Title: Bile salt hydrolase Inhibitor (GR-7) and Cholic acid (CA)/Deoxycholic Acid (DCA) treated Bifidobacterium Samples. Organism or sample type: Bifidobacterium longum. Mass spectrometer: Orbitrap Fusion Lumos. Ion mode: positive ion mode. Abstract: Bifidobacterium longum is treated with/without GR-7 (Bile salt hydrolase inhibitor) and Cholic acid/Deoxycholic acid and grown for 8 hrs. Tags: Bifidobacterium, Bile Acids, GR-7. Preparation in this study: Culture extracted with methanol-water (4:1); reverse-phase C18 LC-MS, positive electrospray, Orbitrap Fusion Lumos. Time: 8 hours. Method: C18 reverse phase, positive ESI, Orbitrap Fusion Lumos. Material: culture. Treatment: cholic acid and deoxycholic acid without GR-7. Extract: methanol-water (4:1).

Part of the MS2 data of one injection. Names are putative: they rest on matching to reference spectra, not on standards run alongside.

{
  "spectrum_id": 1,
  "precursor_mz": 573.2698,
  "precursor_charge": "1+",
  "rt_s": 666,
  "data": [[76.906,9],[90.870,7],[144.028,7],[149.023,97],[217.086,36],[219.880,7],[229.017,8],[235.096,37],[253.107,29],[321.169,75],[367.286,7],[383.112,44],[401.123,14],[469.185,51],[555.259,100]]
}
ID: Best ion formula, uncertain: C31H41O10+. Estimated probability 0.85.
Peak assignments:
- 149.023 C8H5O3+
- 217.086 C13H13O3+
- 235.096 C13H15O4+
- 253.107 C13H17O5+
- 321.169 C18H25O5+
- 383.112 C21H19O7+
- 401.123 C21H21O8+
- 469.185 C26H29O8+
- 555.259 C31H39O9+

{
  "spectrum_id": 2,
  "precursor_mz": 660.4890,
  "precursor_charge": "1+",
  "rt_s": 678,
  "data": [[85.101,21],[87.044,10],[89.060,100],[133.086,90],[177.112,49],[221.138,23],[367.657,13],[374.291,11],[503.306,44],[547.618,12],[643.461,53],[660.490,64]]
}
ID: C32H70NO12+; most likely C32H66O12 as [M+NH4]+. No structure assigned. Class: Organooxygen compounds. Estimated probability 0.98.
Possible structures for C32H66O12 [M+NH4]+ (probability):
- CCCCCCCCCCOCCOCCOCCOCCOCCOCCOCCOCCOCCOCCOCCO (44%)
- other (56%)
Peak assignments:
- 85.101 C6H13+
- 87.044 C4H7O2+
- 89.060 C4H9O2+
- 133.086 C6H13O3+
- 177.112 C8H17O4+
- 221.138 C10H21O5+
- 503.306 C22H47O12+
- 643.461 C32H67O12+
- 660.490 C32H70NO12+ precursor

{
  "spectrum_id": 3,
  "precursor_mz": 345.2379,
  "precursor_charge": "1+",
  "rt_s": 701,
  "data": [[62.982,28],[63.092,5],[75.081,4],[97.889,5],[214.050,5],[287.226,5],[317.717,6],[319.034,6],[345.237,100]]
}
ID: Unassigned.

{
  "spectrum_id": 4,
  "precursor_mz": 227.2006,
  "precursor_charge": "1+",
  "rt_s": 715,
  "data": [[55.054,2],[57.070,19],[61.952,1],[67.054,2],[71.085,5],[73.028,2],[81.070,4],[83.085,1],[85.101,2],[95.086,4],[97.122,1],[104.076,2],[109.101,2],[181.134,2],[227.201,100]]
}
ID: Composition C14H27O2+; not identified further. Class: Fatty Acyls. Estimated probability 1.00.
Possible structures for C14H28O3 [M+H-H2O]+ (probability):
- 2-hydroxyethyl dodecanoate, CCCCCCCCCCCC(=O)OCCO (30%)
- other (70%)
Peak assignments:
- 55.054 C4H7+
- 57.070 C4H9+
- 67.054 C5H7+
- 71.085 C5H11+
- 73.028 C3H5O2+
- 81.070 C6H9+
- 83.085 C6H11+
- 85.101 C6H13+
- 95.086 C7H11+
- 109.101 C8H13+
- 227.201 C14H27O2+ precursor

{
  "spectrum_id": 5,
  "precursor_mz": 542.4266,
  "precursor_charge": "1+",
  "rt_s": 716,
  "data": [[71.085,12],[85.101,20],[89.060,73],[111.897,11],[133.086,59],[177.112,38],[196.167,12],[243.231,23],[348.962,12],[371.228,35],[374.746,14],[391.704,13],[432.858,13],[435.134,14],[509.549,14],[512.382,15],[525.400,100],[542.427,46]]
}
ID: C27H60NO9+; most likely C27H56O9 as [M+NH4]+. No structure assigned. Class: Organooxygen compounds. Estimated probability 0.95.
Possible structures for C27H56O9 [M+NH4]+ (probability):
- CCCCCCCCCCCOCCOCCOCCOCCOCCOCCOCCOCCO (50%)
- other (50%)
Peak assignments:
- 71.085 C5H11+
- 85.101 C6H13+
- 89.060 C4H9O2+
- 133.086 C6H13O3+
- 177.112 C8H17O4+
- 243.231 C15H31O2+
- 371.228 C16H35O9+
- 525.400 C27H57O9+
- 542.427 C27H60NO9+ precursor

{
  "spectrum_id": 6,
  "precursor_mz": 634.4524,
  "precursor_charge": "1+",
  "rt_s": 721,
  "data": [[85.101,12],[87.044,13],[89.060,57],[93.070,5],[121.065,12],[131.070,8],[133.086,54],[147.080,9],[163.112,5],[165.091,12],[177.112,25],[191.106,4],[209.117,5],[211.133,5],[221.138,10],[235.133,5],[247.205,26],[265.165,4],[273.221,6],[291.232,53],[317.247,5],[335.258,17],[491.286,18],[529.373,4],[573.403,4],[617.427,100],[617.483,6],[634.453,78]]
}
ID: [M+NH4]+ of C33H60O10. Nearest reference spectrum Nonoxynol-9, CCCCCCCCCc1ccc(OCCOCCOCCOCCOCCOCCOCCOCCOCCO)cc1; the fit is partial, so an isomer is as likely.
Peak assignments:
- 85.101 C6H13+
- 87.044 C4H7O2+
- 89.060 C4H9O2+
- 93.070 C7H9+
- 121.065 C8H9O+
- 131.070 C6H11O3+
- 133.086 C6H13O3+
- 147.080 C10H11O+
- 163.112 C11H15O+
- 165.091 C10H13O2+
- 177.112 C8H17O4+
- 191.106 C12H15O2+
- 209.117 C12H17O3+
- 211.133 C12H19O3+
- 221.138 C10H21O5+
- 247.205 C17H27O+
- 273.221 C19H29O+
- 291.232 C19H31O2+
- 335.258 C21H35O3+
- 491.286 C24H43O10+
- 617.427 C33H61O10+
- 634.453 C33H64NO10+ precursor

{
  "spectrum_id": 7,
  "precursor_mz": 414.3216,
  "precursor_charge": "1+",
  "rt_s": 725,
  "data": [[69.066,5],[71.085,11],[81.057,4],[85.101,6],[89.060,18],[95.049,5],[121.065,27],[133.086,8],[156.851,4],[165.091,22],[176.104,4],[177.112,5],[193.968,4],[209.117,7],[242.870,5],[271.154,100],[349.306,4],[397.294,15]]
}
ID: Composition C23H44NO5+; not identified further. Estimated probability 1.00.
Peak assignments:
- 71.085 C5H11+
- 85.101 C6H13+
- 95.049 C6H7O+
- 121.065 C8H9O+
- 165.091 C10H13O2+
- 209.117 C12H17O3+
- 271.154 C14H23O5+
- 397.294 C23H41O5+

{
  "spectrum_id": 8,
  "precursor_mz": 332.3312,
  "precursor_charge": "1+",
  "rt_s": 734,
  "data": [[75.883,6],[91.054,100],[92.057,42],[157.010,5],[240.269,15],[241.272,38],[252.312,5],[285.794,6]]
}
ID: Benzyl-dimethyl-tetradecylammonium, CCCCCCCCCCCCCC[N+](C)(C)Cc1ccccc1 or a close isomer (C23H42N, [M]+). Class: Benzene and substituted derivatives. Estimated probability 0.94.
Possible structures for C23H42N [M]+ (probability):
- Benzyl-dimethyl-tetradecylammonium, CCCCCCCCCCCCCC[N+](C)(C)Cc1ccccc1 (94%)
- other (6%)
Peak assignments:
- 91.054 C7H7+
- 240.269 C16H34N+

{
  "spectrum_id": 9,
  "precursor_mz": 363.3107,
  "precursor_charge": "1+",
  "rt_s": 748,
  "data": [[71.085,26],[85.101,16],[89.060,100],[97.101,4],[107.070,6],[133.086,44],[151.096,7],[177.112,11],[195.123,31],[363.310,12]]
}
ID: Composition C20H43O5+; not identified further. Class: Organooxygen compounds. Estimated probability 1.00.
Peak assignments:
- 71.085 C5H11+
- 85.101 C6H13+
- 107.070 C4H11O3+
- 151.096 C6H15O4+
- 195.123 C8H19O5+
- 363.310 C20H43O5+ precursor

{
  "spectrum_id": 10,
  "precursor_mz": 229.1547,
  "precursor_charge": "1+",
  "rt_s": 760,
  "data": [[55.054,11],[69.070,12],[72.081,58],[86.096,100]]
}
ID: Composition C11H21N2O3+; not identified further. Estimated probability 0.98.
Peak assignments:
- 55.054 C4H7+
- 69.070 C5H9+
- 72.081 C4H10N+
- 86.096 C5H12N+

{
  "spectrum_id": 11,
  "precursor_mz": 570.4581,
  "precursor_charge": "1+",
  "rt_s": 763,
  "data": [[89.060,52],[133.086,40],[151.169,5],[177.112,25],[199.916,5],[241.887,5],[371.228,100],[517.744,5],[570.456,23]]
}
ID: C29H64NO9+; most likely C29H60O9 as [M+NH4]+. No structure assigned. Estimated probability 0.92.
Possible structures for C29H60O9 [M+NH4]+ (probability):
- CCCCCCCCCCCC(C)OCCOCCOCCOCCOCCOCCOCCOCCO (23%)
- CCCCCCCCCCCCCOCCOCCOCCOCCOCCOCCOCCOCCO (6%)
- CCCCCCC(CCCCCC)OCCOCCOCCOCCOCCOCCOCCOCCO (in silico) (3%)
- other (68%)
Peak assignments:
- 89.060 C4H9O2+
- 133.086 C6H13O3+
- 177.112 C8H17O4+
- 371.228 C16H35O9+
- 570.456 C29H64NO9+ precursor

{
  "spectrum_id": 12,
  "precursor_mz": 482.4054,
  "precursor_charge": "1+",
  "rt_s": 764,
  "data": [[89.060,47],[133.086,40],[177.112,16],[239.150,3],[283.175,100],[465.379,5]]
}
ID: C25H56NO7+; most likely C25H52O7 as [M+NH4]+. No structure assigned. Estimated probability 0.91.
Possible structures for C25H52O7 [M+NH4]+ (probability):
- CCCCCCCCCCCCCOCCOCCOCCOCCOCCOCCO (28%)
- CCCCCCCCCCCC(C)OCCOCCOCCOCCOCCOCCO (in silico) (6%)
- other (66%)
Peak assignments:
- 283.175 C12H27O7+
- 465.379 C25H53O7+

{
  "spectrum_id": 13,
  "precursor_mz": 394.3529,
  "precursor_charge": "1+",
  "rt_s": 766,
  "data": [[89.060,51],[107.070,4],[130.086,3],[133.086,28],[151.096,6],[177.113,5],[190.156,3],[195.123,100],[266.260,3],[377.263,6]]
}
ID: C21H48NO5+; most likely C21H44O5 as [M+NH4]+. No structure assigned. Class: Organooxygen compounds. Estimated probability 0.98.
Possible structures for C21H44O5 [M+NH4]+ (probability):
- 2-[2-[2-(2-tridecoxyethoxy)ethoxy]ethoxy]ethanol, CCCCCCCCCCCCCOCCOCCOCCOCCO (13%)
- 2-[2-[2-(2-tridecan-7-yloxyethoxy)ethoxy]ethoxy]ethanol, CCCCCCC(CCCCCC)OCCOCCOCCOCCO (6%)
- CCCCCCCCCCCC(C)OCCOCCOCCOCCO (in silico) (4%)
- other (77%)
Peak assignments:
- 151.096 C6H15O4+
- 195.123 C8H19O5+

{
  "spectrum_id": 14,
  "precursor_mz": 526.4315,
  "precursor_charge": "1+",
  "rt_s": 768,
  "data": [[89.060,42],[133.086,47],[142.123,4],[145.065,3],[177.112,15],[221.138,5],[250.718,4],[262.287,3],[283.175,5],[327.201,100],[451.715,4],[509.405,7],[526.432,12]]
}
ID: C27H60NO8+; most likely C27H56O8 as [M+NH4]+. No structure assigned. Class: Organooxygen compounds. Estimated probability 0.90.
Peak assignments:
- 283.175 C12H27O7+
- 327.201 C14H31O8+
- 509.405 C27H57O8+
- 526.432 C27H60NO8+ precursor

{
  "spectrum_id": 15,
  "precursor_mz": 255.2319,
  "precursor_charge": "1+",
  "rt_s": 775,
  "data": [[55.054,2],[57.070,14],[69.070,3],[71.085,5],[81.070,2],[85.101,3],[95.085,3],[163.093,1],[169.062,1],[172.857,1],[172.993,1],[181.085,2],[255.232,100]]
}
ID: Composition C16H31O2+; not identified further. Class: Fatty Acyls. Estimated probability 1.00.
Possible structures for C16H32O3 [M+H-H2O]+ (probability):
- 2-hydroxyethyl tetradecanoate, CCCCCCCCCCCCCC(=O)OCCO (26%)
- other (74%)
Peak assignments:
- 55.054 C4H7+
- 57.070 C4H9+
- 69.070 C5H9+
- 71.085 C5H11+
- 81.070 C6H9+
- 85.101 C6H13+
- 95.085 C7H11+
- 255.232 C16H31O2+ precursor

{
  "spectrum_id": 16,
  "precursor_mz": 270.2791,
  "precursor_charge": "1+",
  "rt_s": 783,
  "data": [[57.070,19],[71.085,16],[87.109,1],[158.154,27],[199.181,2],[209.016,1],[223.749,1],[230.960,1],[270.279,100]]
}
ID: C17H36NO+; most likely C17H35NO as [M+H]+. No structure assigned. Estimated probability 0.97.
Possible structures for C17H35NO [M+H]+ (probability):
- N,N-bis(2-ethylhexyl)formamide, CCCCC(CC)CN(C=O)CC(CC)CCCC (28%)
- N,N-dioctylformamide, CCCCCCCCN(C=O)CCCCCCCC (6%)
- N-octylnonanamide, CCCCCCCCNC(=O)CCCCCCCC (4%)
- other (62%)
Peak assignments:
- 57.070 C4H9+
- 71.085 C5H11+
- 158.154 C9H20NO+
- 270.279 C17H36NO+ precursor

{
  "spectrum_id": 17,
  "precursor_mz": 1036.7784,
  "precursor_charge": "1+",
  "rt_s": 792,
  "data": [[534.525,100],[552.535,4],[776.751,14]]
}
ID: Unassigned.

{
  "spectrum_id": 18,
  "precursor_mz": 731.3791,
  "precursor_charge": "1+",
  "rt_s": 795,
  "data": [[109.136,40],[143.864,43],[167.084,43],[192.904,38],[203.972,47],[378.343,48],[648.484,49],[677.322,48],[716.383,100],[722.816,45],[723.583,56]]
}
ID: Unassigned.

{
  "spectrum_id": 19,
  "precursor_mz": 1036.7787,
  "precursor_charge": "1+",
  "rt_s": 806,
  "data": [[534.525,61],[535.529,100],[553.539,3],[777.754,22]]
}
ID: Unknown.

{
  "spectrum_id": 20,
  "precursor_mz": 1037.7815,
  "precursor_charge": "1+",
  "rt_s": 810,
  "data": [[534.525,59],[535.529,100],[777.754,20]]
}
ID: Unassigned.

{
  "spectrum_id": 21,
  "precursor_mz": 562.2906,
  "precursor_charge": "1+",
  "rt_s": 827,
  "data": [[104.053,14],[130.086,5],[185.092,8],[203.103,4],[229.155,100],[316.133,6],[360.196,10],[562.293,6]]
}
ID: C24H44N5O8S+; most likely C24H43N5O8S as [M+H]+. No structure assigned. Estimated probability 0.91.
Possible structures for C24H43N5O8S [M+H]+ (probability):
- CSCCC(NC(=O)C(NC(=O)C(N)C(C)O)C(C)O)C(=O)N1CCCC1C(=O)NC(CC(C)C)C(=O)O (in silico) (7%)
- CCC(C)C(NC(=O)C1CCCN1C(=O)C(CCSC)NC(=O)C(NC(=O)C(N)C(C)O)C(C)O)C(=O)O (in silico) (5%)
- other (88%)
Peak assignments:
- 104.053 C4H10NS+
- 130.086 C6H12NO2+
- 185.092 C8H13N2O3+
- 203.103 C8H15N2O4+
- 229.155 C11H21N2O3+
- 316.133 C13H22N3O4S+
- 360.196 C16H30N3O4S+
- 562.293 C24H44N5O8S+ precursor

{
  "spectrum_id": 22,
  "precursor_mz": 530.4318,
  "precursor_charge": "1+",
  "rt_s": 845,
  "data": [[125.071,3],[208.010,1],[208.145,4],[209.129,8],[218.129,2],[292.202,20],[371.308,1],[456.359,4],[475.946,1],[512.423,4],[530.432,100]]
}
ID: The ion is best explained as C32H56N3O3+.
Peak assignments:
- 125.071 C6H9N2O+
- 208.145 C11H18N3O+
- 209.129 C11H17N2O2+
- 218.129 C12H16N3O+
- 292.202 C16H26N3O2+
- 456.359 C28H46N3O2+
- 530.432 C32H56N3O3+ precursor
